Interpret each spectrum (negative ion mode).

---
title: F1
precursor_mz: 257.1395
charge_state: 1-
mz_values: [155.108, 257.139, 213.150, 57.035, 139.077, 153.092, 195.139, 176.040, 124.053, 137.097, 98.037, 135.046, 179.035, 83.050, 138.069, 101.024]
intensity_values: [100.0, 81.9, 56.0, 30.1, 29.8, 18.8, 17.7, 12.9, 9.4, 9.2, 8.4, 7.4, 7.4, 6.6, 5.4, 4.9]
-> C13H21O5-; most likely C13H22O5 as [M-H]-. No structure assigned. Estimated probability 0.98. Collision energy 27.5.
Peak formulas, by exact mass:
257.139: C13H21O5- (precursor)
213.150: C12H21O3- (loss of CO2)
195.139: C12H19O2- (loss of CH2O3)
155.108: C9H15O2-
153.092: C9H13O2-
139.077: C8H11O2-
137.097: C9H13O-
135.046: C8H7O2-
101.024: C4H5O3-
83.050: C5H7O-
57.035: C3H5O-

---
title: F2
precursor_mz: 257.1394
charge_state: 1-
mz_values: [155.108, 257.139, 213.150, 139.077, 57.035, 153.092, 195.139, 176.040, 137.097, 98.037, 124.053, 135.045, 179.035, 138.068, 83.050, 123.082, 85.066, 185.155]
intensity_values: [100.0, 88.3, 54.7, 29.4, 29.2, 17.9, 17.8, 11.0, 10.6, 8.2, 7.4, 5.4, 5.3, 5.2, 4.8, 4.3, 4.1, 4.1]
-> C13H21O5-; most likely C13H22O5 as [M-H]-. No structure assigned. Estimated probability 0.98. Collision energy 27.5.
Peak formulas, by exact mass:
257.139: C13H21O5- (precursor)
213.150: C12H21O3- (loss of CO2)
195.139: C12H19O2- (loss of CH2O3)
185.155: C11H21O2- (loss of C2O3)
155.108: C9H15O2-
153.092: C9H13O2-
139.077: C8H11O2-
137.097: C9H13O-
135.045: C8H7O2-
123.082: C8H11O-
85.066: C5H9O-
83.050: C5H7O-
57.035: C3H5O-

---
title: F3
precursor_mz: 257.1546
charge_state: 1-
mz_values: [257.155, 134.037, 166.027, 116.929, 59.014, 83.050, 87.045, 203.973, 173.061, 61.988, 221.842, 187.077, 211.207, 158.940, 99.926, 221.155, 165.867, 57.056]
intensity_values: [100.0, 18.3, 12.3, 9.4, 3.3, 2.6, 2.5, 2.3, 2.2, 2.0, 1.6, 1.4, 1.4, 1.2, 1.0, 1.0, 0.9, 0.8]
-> Ion formula C17H21O2-; adduct and structure open. Class: Prenol lipids. Estimated probability 1.00. Collision energy 27.5.
Peak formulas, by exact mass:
257.155: C17H21O2- (precursor)
187.077: C12H11O2- (loss of C5H10)
173.061: C11H9O2- (loss of C6H12)
134.037: C8H6O2-•
87.045: C4H7O2-
83.050: C5H7O-
59.014: C2H3O2-

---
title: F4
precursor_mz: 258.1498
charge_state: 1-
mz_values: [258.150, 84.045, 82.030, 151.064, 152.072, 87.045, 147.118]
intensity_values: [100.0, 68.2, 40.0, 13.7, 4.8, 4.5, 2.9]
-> C16H20NO2-; most likely C16H21NO2 as [M-H]-. No structure assigned. Estimated probability 0.98. Collision energy 27.5.
Peak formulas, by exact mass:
258.150: C16H20NO2- (precursor)
152.072: C8H10NO2-
151.064: C8H9NO2-•
147.118: C11H15-
87.045: C4H7O2-
84.045: C4H6NO-
82.030: C4H4NO-

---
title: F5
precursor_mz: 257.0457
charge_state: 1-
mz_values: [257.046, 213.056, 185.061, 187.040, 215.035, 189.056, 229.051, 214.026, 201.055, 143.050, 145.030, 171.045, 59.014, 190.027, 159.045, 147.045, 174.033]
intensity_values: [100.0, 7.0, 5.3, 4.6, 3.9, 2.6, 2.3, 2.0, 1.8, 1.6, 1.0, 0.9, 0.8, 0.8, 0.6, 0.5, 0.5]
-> C14H9O5-; most likely C14H10O5 as [M-H]-. No structure assigned. Estimated probability 1.00. Collision energy 27.5.
Peak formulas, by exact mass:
257.046: C14H9O5- (precursor)
229.051: C13H9O4- (loss of CO)
215.035: C12H7O4- (loss of C2H2O)
213.056: C13H9O3- (loss of CO2)
201.055: C12H9O3- (loss of C2O2)
190.027: C10H6O4-•
187.040: C11H7O3- (loss of C3H2O2)
185.061: C12H9O2- (loss of C2O3)
171.045: C11H7O2- (loss of C3H2O3)
159.045: C10H7O2- (loss of C4H2O3)
145.030: C9H5O2-
143.050: C10H7O-
59.014: C2H3O2-
Ranked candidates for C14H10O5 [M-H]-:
Norrubrofusarin, Cc1cc(O)c2c(O)c3c(O)cc(=O)cc3cc2o1, p=13%
8,10-dihydroxy-5-methylbenzo[h]chromene-2,4-dione, Cc1cc2cc(O)cc(O)c2c2c1C(=O)CC(=O)O2, p=10%
3-Methyl-7,9,10-trihydroxy-1H-naphtho[2,3-c]pyran-1-one, Cc1cc2cc3cc(O)cc(O)c3c(O)c2c(=O)o1, p=9%
1,6,7-trihydroxy-3-methylbenzo[f]chromen-9-one, Cc1cc(O)c2c(cc(O)c3c(O)cc(=O)cc32)o1, p=7%
not listed, p=61%

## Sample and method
Species named by the depositors: Zanthoxylum armatum
Instrument: Q Exactive
Data set: Reference metabolome of Zanthoxylum armatum, several tissues, redundant spectra removed
